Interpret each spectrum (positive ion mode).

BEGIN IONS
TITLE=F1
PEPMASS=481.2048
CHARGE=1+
177.1637 42 C13H21+
185.0424 24
195.1743 34
227.0531 39
233.1515 173
271.0428 53
275.1619 72
377.1931 66 C19H30NaO6+
395.2039 618
419.2037 118 C21H32NaO7+
437.2143 999 C21H34NaO8+
481.2035 309 C22H34NaO10+ precursor
END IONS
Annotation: Likely formula C22H34O10 ([M+Na]+, ion C22H34NaO10+). Eluted at 10.1 min.
Candidates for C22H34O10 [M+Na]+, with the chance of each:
CC1=CC(=O)CC(C)(C)C1CCC(C)OC1OC(COC(=O)CC(=O)O)C(O)C(O)C1O (0.35)
other (0.65)

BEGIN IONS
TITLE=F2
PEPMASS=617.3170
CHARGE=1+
121.1011 137 C9H13+
133.1007 97 C10H13+
137.0955 243 C9H13O+
147.1169 95 C11H15+
159.1166 98 C12H15+
163.1106 100 C11H15O+
173.1321 372 C13H17+
191.1423 108 C13H19O+
199.1471 81 C15H19+
201.1270 111 C14H17O+
217.1586 137 C15H21O+
239.1788 89 C18H23+
257.1895 735 C18H25O+
275.2003 999 C18H27O2+
END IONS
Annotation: Composition C30H49O13+; not identified further. Eluted at 10.2 min.

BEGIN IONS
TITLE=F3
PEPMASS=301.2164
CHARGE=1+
95.0854 79 C7H11+
119.0854 125 C9H11+
121.0279 999 C7H5O2+
133.1007 115 C10H13+
145.1007 149 C11H13+
147.1166 81 C11H15+
159.1160 139 C12H15+
171.1161 73 C13H15+
173.1317 74 C13H17+
187.1478 62 C14H19+
199.1482 79 C15H19+
213.1655 62
227.1777 123 C17H23+
255.2107 213 C19H27+
END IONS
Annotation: Composition C20H29O2+; not identified further. Eluted at 10.3 min.

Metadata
Organism or sample type: Sorghum bicolor
MS platform: Orbitrap Fusion
Method: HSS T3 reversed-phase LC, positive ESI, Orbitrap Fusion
Material: root
Strain: accession PI56
Project: Sorghum Root Metabolomics
Tags: Sorghum, root, plant
Repository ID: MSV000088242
